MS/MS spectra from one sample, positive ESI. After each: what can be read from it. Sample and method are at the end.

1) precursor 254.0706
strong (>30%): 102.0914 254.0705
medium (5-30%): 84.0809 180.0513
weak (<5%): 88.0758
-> The ion is best explained as C9H12N5O2S+. Eluted at 0.7 min.
Peaks:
  84.0809 C5H10N+
  180.0513 C6H6N5O2+
  254.0705 C9H12N5O2S+ precursor

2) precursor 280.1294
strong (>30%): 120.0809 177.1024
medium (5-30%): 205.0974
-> Ion C13H18N3O4+, likely [M+H]+ of C13H17N3O4; structure open. Class: Carboxylic acids and derivatives. Confidence 1.00. Eluted at 2.4 min.
Peaks:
  120.0809 C8H10N+
  177.1024 C10H13N2O+
  205.0974 C11H13N2O2+
Possible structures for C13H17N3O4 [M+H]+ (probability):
  Gly-Phe-Gly, NCC(=O)NC(Cc1ccccc1)C(=O)NCC(=O)O (0.16)
  Gly-Gly-Phe, NCC(=O)NCC(=O)NC(Cc1ccccc1)C(=O)O (0.07)
  Phe-Gly-Gly, NC(Cc1ccccc1)C(=O)NCC(=O)NCC(=O)O (0.06)
  other (0.71)

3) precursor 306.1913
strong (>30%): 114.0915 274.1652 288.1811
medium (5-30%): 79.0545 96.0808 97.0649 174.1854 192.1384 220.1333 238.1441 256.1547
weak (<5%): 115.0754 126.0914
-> Ion C14H28NO6+, likely [M+H]+ of C14H27NO6; structure open. Confidence 0.92. Eluted at 3.1 min.
Peaks:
  79.0545 C6H7+
  96.0808 C6H10N+
  97.0649 C6H9O+
  114.0915 C6H12NO+
  115.0754 C6H11O2+
  126.0914 C7H12NO+
  174.1854 C10H24NO+
  192.1384 C12H18NO+
  220.1333 C13H18NO2+
  238.1441 C13H20NO3+
  256.1547 C13H22NO4+
  274.1652 C13H24NO5+
  288.1811 C14H26NO5+

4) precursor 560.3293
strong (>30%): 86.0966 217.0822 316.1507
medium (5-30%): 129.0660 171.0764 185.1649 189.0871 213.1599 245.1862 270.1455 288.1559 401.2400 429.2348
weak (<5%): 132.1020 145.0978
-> Ion C25H46N5O9+, likely [M+H]+ of C25H45N5O9; structure open. Class: Carboxylic acids and derivatives. Confidence 0.99. Eluted at 4.7 min.
Peaks:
  86.0966 C5H12N+
  129.0660 C5H9N2O2+
  132.1020 C6H14NO2+
  145.0978 C6H13N2O2+
  171.0764 C7H11N2O3+
  185.1649 C10H21N2O+
  189.0871 C7H13N2O4+
  213.1599 C11H21N2O2+
  217.0822 C8H13N2O5+
  245.1862 C12H25N2O3+
  270.1455 C12H20N3O4+
  288.1559 C12H22N3O5+
  316.1507 C13H22N3O6+
  401.2400 C18H33N4O6+
  429.2348 C19H33N4O7+

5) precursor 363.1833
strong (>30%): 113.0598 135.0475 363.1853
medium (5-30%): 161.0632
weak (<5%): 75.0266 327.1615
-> Unassigned. Eluted at 5.1 min.

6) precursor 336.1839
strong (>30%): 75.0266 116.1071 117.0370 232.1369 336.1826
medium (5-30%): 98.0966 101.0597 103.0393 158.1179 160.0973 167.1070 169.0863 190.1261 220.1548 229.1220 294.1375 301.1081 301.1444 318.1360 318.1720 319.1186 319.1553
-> Ion formula probably C15H30NO5S+. Confidence 0.88. Eluted at 5.3 min.
Peaks:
  75.0266 C3H7S+
  98.0966 C6H12N+
  101.0597 C5H9O2+
  103.0393 C4H7O3+
  116.1071 C6H14NO+
  117.0370 C5H9OS+
  158.1179 C8H16NO2+
  160.0973 C7H14NO3+
  167.1070 C10H15O2+
  169.0863 C9H13O3+
  190.1261 C9H20NOS+
  220.1548 C10H22NO4+
  232.1369 C11H22NO2S+
  294.1375 C12H24NO5S+
  336.1826 C15H30NO5S+ precursor

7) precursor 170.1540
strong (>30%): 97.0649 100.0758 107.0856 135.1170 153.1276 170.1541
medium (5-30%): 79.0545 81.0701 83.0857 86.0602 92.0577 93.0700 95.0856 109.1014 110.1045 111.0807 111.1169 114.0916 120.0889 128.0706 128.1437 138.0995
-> Composition C10H20NO+; not identified further. Confidence 1.00. Eluted at 5.9 min.
Peaks:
  79.0545 C6H7+
  81.0701 C6H9+
  83.0857 C6H11+
  86.0602 C4H8NO+
  93.0700 C7H9+
  95.0856 C7H11+
  97.0649 C6H9O+
  100.0758 C5H10NO+
  107.0856 C8H11+
  109.1014 C8H13+
  111.0807 C7H11O+
  111.1169 C8H15+
  114.0916 C6H12NO+
  128.1437 C8H18N+
  135.1170 C10H15+
  153.1276 C10H17O+
  170.1541 C10H20NO+ precursor

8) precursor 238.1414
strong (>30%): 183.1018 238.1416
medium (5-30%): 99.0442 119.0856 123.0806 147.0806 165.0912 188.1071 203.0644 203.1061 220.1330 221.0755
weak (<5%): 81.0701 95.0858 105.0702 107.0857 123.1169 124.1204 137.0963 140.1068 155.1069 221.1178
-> Composition C11H21NNaO3+; not identified further. Another ion of the same compound would help confirm this. Confidence 0.97. Eluted at 5.9 min.
Peaks:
  81.0701 C6H9+
  95.0858 C7H11+
  99.0442 C5H7O2+
  105.0702 C8H9+
  107.0857 C8H11+
  119.0856 C9H11+
  123.0806 C8H11O+
  123.1169 C9H15+
  137.0963 C9H13O+
  140.1068 C8H14NO+
  147.0806 C10H11O+
  155.1069 C9H15O2+
  165.0912 C10H13O2+
  183.1018 C10H15O3+
  238.1416 C11H21NNaO3+ precursor

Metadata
Source given for the study: environmental samples
Mass spectrometer: Q Exactive
Study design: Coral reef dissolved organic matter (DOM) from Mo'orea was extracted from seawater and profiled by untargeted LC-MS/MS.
Setting: coral reef, Mo'orea
Material: seawater DOM (PPL extract)
Method: Q Exactive LC-MS/MS, PPL extract
Study: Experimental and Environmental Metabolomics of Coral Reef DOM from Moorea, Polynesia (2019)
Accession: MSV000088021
